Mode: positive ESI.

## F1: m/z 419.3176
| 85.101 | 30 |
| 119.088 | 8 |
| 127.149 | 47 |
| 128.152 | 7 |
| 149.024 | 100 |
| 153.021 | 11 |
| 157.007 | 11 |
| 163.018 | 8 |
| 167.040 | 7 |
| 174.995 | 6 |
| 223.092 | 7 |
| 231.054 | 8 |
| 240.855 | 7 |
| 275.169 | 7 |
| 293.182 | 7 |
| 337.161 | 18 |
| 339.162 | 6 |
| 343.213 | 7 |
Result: Composition C26H43O4+; not identified further. (p = 0.96). It comes off at 10.2 min.
Candidates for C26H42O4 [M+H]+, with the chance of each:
- 0.15 Diisononyl phthalate, CC(C)CCCCCCOC(=O)c1ccccc1C(=O)OCCCCCCC(C)C
- 0.04 bis(2-methyloctan-2-yl) benzene-1,2-dicarboxylate, CCCCCCC(C)(C)OC(=O)c1ccccc1C(=O)OC(C)(C)CCCCCC
- 0.04 Bis(3,5,5-trimethylhexyl) phthalate, CC(CCOC(=O)c1ccccc1C(=O)OCCC(C)CC(C)(C)C)CC(C)(C)C
- 0.77 not listed

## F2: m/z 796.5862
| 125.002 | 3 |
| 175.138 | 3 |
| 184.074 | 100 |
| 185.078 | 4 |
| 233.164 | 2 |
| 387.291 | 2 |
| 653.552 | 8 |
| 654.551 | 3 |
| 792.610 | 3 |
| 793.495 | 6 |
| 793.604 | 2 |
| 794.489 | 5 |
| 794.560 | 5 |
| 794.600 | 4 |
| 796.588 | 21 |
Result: Composition C45H83NO8P+; not identified further. (p = 1.00). It comes off at 10.1 min.

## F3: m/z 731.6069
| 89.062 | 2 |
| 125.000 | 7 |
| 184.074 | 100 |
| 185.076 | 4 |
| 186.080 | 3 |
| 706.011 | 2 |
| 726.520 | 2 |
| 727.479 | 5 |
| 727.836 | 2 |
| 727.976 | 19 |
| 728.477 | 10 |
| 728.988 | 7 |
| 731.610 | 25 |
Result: Lipid: SM 36:1;O2 (C41H83N2O6P, [M+H]+). It comes off at 10.1 min.

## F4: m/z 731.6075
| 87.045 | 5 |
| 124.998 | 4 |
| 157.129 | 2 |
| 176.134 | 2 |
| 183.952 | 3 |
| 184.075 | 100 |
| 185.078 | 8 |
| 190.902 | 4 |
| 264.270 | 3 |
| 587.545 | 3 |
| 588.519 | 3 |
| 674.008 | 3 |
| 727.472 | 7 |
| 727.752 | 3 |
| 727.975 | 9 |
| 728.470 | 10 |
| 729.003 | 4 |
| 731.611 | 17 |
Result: Level 3: SM 36:1;O2 | C41H83N2O6P | [M+H]+. It comes off at 10.2 min.

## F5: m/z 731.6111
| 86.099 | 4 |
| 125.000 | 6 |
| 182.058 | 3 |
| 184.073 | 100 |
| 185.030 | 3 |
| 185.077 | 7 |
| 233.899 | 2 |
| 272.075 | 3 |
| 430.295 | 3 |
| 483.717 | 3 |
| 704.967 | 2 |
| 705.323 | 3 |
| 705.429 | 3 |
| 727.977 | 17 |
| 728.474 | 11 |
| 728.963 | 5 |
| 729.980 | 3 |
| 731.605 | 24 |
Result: SM 36:1;O2, C41H83N2O6P, [M+H]+; sphingomyelin by its class-specific fragments. Sum composition; the individual chains are not resolved. It comes off at 10.1 min.

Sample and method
Organism or sample type: Mus musculus
MS platform: maXis
Treatment: poly I:C, no Streptococcus
Material: serum
Project: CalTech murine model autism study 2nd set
